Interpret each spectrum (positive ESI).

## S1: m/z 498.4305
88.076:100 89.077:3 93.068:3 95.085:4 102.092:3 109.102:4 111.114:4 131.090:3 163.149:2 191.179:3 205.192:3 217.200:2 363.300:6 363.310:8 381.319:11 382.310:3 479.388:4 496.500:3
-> No confident match or formula. Retention time: 17.3 min.

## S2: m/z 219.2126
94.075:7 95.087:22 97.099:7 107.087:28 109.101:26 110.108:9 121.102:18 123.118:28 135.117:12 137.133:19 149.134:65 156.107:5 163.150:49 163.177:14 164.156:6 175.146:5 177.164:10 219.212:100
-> Ion formula C16H27+; adduct and structure open. Retention time: 17.4 min.
Assigned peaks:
- m/z 219.212 C16H27+ precursor
- m/z 177.164 C13H21+ (loss of C3H6)
- m/z 175.146 C13H19+ (loss of C3H8)
- m/z 163.150 C12H19+ (loss of C4H8)
- m/z 149.134 C11H17+ (loss of C5H10)
- m/z 137.133 C10H17+ (loss of C6H10)
- m/z 135.117 C10H15+ (loss of C6H12)
- m/z 123.118 C9H15+ (loss of C7H12)
- m/z 121.102 C9H13+ (loss of C7H14)
- m/z 109.101 C8H13+
- m/z 97.099 C7H13+
- m/z 95.087 C7H11+

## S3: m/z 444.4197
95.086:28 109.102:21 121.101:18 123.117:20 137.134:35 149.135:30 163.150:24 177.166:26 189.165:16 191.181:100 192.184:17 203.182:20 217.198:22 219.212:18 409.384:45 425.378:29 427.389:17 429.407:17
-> Ion formula C30H54NO+; adduct and structure open. Retention time: 17.4 min.
Assigned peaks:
- m/z 427.389 C30H51O+ (loss of NH3)
- m/z 409.384 C30H49+ (loss of H2O + NH3)
- m/z 219.212 C16H27+
- m/z 191.181 C14H23+
- m/z 189.165 C14H21+
- m/z 123.117 C9H15+
- m/z 121.101 C9H13+
- m/z 109.102 C8H13+
- m/z 95.086 C7H11+

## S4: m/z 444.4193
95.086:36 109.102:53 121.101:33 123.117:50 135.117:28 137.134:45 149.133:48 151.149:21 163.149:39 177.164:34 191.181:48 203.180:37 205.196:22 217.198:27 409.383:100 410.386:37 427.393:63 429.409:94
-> Likely formula C30H50O ([M+NH4]+, ion C30H54NO+). Retention time: 17.6 min.
Candidates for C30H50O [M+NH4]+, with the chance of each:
- 21% beta-amyrin, CC1(C)CCC2(C)CCC3(C)C(=CCC4C5(C)CCC(O)C(C)(C)C5CCC43C)C2C1
- 4% CC(C)C1=C2CCC3(C)C(CCC4C5(C)CCC(O)C(C)(C)C5CCC43C)C2(C)CC1
- 75% something else
Assigned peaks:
- m/z 427.393 C30H51O+ (loss of NH3)
- m/z 409.383 C30H49+ (loss of H2O + NH3)
- m/z 205.196 C15H25+
- m/z 203.180 C15H23+
- m/z 191.181 C14H23+
- m/z 177.164 C13H21+
- m/z 163.149 C12H19+
- m/z 151.149 C11H19+
- m/z 149.133 C11H17+
- m/z 137.134 C10H17+
- m/z 135.117 C10H15+
- m/z 123.117 C9H15+
- m/z 121.101 C9H13+
- m/z 109.102 C8H13+
- m/z 95.086 C7H11+

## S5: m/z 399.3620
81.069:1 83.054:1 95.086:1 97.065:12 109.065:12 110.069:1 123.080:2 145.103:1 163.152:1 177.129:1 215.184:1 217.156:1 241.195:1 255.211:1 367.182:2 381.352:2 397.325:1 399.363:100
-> Likely formula C28H46O ([M+H]+, ion C28H47O+). Likely class: Steroids and steroid derivatives. Retention time: 17.7 min.
Candidates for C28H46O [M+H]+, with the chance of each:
- 43% campest-4-en-3-one, CC(C)C(C)CCC(C)C1CCC2C3CCC4=CC(=O)CCC4(C)C3CCC12C
- 10% CCC(C)CCCC(C)C1CCC2C3CCC4=CC(=O)CCC4(C)C3CCC12C
- 4% CCC(CCCC1CCC2C3CCC4=CC(=O)CCC4(C)C3CCC12C)C(C)C
- 4% CC(C)CCCC(C)C1CCC2C3C(C)CC4=CC(=O)CCC4(C)C3CCC12C
- 4% CC(C)CCCC(C)C1CCC2C3CC(C)C4=CC(=O)CCC4(C)C3CCC12C
- 35% something else
Assigned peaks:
- m/z 399.363 C28H47O+ precursor
- m/z 381.352 C28H45+ (loss of H2O)
- m/z 255.211 C19H27+
- m/z 241.195 C18H25+
- m/z 217.156 C15H21O+
- m/z 177.129 C12H17O+
- m/z 123.080 C8H11O+
- m/z 109.065 C7H9O+
- m/z 97.065 C6H9O+
- m/z 95.086 C7H11+
- m/z 81.069 C6H9+

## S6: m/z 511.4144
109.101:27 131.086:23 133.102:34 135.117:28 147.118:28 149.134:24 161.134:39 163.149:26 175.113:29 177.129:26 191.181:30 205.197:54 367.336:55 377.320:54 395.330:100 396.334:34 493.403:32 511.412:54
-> Ion formula C34H55O3+; adduct and structure open. Retention time: 17.8 min.
Assigned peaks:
- m/z 511.412 C34H55O3+ precursor
- m/z 493.403 C34H53O2+ (loss of H2O)
- m/z 395.330 C28H43O+
- m/z 377.320 C28H41+
- m/z 367.336 C27H43+
- m/z 205.197 C15H25+
- m/z 191.181 C14H23+
- m/z 177.129 C12H17O+
- m/z 175.113 C12H15O+
- m/z 163.149 C12H19+
- m/z 161.134 C12H17+
- m/z 149.134 C11H17+
- m/z 147.118 C11H15+
- m/z 135.117 C10H15+
- m/z 133.102 C10H13+
- m/z 131.086 C10H11+
- m/z 109.101 C8H13+

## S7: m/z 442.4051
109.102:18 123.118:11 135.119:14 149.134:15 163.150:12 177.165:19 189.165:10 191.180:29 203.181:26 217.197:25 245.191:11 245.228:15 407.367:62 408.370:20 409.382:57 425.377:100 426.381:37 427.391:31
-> Ion formula C30H52NO+; adduct and structure open. Retention time: 17.8 min.
Assigned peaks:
- m/z 425.377 C30H49O+ (loss of NH3)
- m/z 407.367 C30H47+ (loss of H2O + NH3)
- m/z 245.228 C18H29+
- m/z 245.191 C17H25O+
- m/z 217.197 C16H25+
- m/z 203.181 C15H23+
- m/z 191.180 C14H23+
- m/z 189.165 C14H21+
- m/z 177.165 C13H21+
- m/z 123.118 C9H15+
- m/z 109.102 C8H13+

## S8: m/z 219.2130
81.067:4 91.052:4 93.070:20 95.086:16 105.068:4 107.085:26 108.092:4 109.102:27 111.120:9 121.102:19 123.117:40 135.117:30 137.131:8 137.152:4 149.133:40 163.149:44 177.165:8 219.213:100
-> Ion formula C16H27+; adduct and structure open. Retention time: 17.8 min.
Assigned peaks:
- m/z 219.213 C16H27+ precursor
- m/z 177.165 C13H21+ (loss of C3H6)
- m/z 163.149 C12H19+ (loss of C4H8)
- m/z 149.133 C11H17+ (loss of C5H10)
- m/z 137.131 C10H17+ (loss of C6H10)
- m/z 135.117 C10H15+ (loss of C6H12)
- m/z 123.117 C9H15+ (loss of C7H12)
- m/z 121.102 C9H13+ (loss of C7H14)
- m/z 109.102 C8H13+
- m/z 107.085 C8H11+
- m/z 105.068 C8H9+
- m/z 95.086 C7H11+
- m/z 93.070 C7H9+

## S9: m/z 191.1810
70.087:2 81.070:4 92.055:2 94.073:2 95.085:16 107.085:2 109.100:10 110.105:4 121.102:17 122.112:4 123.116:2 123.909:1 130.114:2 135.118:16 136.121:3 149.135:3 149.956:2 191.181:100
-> Ion formula C14H23+; adduct and structure open. Retention time: 17.9 min.
Assigned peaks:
- m/z 191.181 C14H23+ precursor
- m/z 135.118 C10H15+ (loss of C4H8)
- m/z 121.102 C9H13+ (loss of C5H10)
- m/z 109.100 C8H13+ (loss of C6H10)
- m/z 107.085 C8H11+ (loss of C6H12)
- m/z 95.085 C7H11+ (loss of C7H12)
- m/z 81.070 C6H9+

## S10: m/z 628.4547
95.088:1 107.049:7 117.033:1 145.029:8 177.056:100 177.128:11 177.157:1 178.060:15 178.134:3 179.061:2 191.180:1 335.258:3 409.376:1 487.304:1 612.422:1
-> Unknown. Retention time: 17.9 min.

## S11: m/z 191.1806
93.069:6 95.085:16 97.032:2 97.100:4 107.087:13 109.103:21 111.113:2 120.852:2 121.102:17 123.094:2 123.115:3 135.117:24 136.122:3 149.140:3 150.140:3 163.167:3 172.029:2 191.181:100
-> Ion formula C14H23+; adduct and structure open. Retention time: 17.9 min.
Assigned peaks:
- m/z 191.181 C14H23+ precursor
- m/z 135.117 C10H15+ (loss of C4H8)
- m/z 123.115 C9H15+ (loss of C5H8)
- m/z 121.102 C9H13+ (loss of C5H10)
- m/z 109.103 C8H13+ (loss of C6H10)
- m/z 107.087 C8H11+ (loss of C6H12)
- m/z 97.100 C7H13+ (loss of C7H10)
- m/z 95.085 C7H11+ (loss of C7H12)
- m/z 93.069 C7H9+ (loss of C7H14)

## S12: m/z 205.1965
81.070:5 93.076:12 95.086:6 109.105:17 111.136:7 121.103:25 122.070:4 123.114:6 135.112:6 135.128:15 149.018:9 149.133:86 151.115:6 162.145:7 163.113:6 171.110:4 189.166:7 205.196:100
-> Ion formula C15H25+; adduct and structure open. Retention time: 17.9 min.
Assigned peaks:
- m/z 205.196 C15H25+ precursor
- m/z 149.133 C11H17+ (loss of C4H8)
- m/z 95.086 C7H11+
- m/z 81.070 C6H9+

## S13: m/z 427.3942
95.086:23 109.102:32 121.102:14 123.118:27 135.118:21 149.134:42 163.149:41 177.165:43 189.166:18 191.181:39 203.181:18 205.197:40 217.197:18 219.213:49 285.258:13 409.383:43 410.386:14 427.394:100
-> Likely formula C30H50O ([M+H]+, ion C30H51O+). Likely class: Prenol lipids. Retention time: 18.0 min.
Assigned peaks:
- m/z 427.394 C30H51O+ precursor
- m/z 409.383 C30H49+ (loss of H2O)
- m/z 285.258 C21H33+
- m/z 219.213 C16H27+
- m/z 217.197 C16H25+
- m/z 205.197 C15H25+
- m/z 203.181 C15H23+
- m/z 191.181 C14H23+
- m/z 189.166 C14H21+
- m/z 177.165 C13H21+
- m/z 163.149 C12H19+
- m/z 149.134 C11H17+
- m/z 135.118 C10H15+
- m/z 123.118 C9H15+
- m/z 121.102 C9H13+
- m/z 109.102 C8H13+
- m/z 95.086 C7H11+

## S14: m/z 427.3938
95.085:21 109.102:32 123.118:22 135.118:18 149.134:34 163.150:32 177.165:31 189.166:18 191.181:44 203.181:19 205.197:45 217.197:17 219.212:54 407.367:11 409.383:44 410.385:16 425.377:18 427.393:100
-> Likely formula C30H50O ([M+H]+, ion C30H51O+). Likely class: Prenol lipids. Retention time: 18.0 min.
Assigned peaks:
- m/z 427.393 C30H51O+ precursor
- m/z 409.383 C30H49+ (loss of H2O)
- m/z 219.212 C16H27+
- m/z 217.197 C16H25+
- m/z 205.197 C15H25+
- m/z 203.181 C15H23+
- m/z 189.166 C14H21+
- m/z 177.165 C13H21+
- m/z 163.150 C12H19+
- m/z 149.134 C11H17+
- m/z 135.118 C10H15+
- m/z 123.118 C9H15+
- m/z 109.102 C8H13+
- m/z 95.085 C7H11+

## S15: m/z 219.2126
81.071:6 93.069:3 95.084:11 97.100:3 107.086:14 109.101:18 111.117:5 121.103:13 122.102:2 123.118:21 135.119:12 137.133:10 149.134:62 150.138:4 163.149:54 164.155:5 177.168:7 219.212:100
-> Ion formula C16H27+; adduct and structure open. Retention time: 18.2 min.
Assigned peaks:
- m/z 219.212 C16H27+ precursor
- m/z 163.149 C12H19+ (loss of C4H8)
- m/z 149.134 C11H17+ (loss of C5H10)
- m/z 137.133 C10H17+ (loss of C6H10)
- m/z 123.118 C9H15+ (loss of C7H12)
- m/z 111.117 C8H15+
- m/z 109.101 C8H13+
- m/z 107.086 C8H11+
- m/z 97.100 C7H13+
- m/z 95.084 C7H11+
- m/z 93.069 C7H9+
- m/z 81.071 C6H9+

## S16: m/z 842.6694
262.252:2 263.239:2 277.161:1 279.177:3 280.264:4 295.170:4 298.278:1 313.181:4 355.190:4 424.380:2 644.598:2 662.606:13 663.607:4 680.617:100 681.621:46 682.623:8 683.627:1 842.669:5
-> Ion formula C48H92NO10+; adduct and structure open. Likely class: Sphingolipids. Retention time: 18.2 min.
Assigned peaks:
- m/z 842.669 C48H92NO10+ precursor
- m/z 680.617 C42H82NO5+
- m/z 662.606 C42H80NO4+
- m/z 355.190 C22H27O4+
- m/z 280.264 C18H34NO+

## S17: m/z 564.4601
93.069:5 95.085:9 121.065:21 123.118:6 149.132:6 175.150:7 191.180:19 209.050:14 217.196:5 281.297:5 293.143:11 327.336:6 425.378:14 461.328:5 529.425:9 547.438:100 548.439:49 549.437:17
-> No annotation. Retention time: 18.2 min.

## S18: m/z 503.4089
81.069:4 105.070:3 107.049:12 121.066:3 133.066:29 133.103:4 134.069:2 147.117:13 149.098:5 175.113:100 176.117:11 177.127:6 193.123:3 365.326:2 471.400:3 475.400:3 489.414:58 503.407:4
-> No annotation. Retention time: 18.2 min.

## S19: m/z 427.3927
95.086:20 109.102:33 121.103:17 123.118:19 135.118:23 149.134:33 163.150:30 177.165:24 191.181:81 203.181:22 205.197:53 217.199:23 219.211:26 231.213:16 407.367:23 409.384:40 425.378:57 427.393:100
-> Ion formula C30H51O+; adduct and structure open. Likely class: Prenol lipids. Retention time: 18.2 min.
Assigned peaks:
- m/z 427.393 C30H51O+ precursor
- m/z 409.384 C30H49+ (loss of H2O)
- m/z 231.213 C17H27+
- m/z 219.211 C16H27+
- m/z 205.197 C15H25+
- m/z 203.181 C15H23+
- m/z 191.181 C14H23+
- m/z 177.165 C13H21+
- m/z 149.134 C11H17+
- m/z 135.118 C10H15+
- m/z 123.118 C9H15+
- m/z 109.102 C8H13+
- m/z 95.086 C7H11+

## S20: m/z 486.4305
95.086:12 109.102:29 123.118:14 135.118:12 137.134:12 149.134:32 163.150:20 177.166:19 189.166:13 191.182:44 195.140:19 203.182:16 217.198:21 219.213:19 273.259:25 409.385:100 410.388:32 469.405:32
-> Likely formula C32H52O2 ([M+NH4]+, ion C32H56NO2+). Likely class: Prenol lipids. Retention time: 18.7 min.
Assigned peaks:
- m/z 469.405 C32H53O2+ (loss of NH3)
- m/z 409.385 C30H49+ (loss of C2H7NO2)
- m/z 273.259 C20H33+
- m/z 149.134 C11H17+
- m/z 135.118 C10H15+
- m/z 123.118 C9H15+
- m/z 109.102 C8H13+
- m/z 95.086 C7H11+

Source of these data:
Mass spectrometer: Maxis II q-TOF
Preparation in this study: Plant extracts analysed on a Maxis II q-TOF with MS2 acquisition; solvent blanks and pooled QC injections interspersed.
Run type: pooled QC
Dataset: Various plant parts
Keywords: Euphorbia, LC-MS
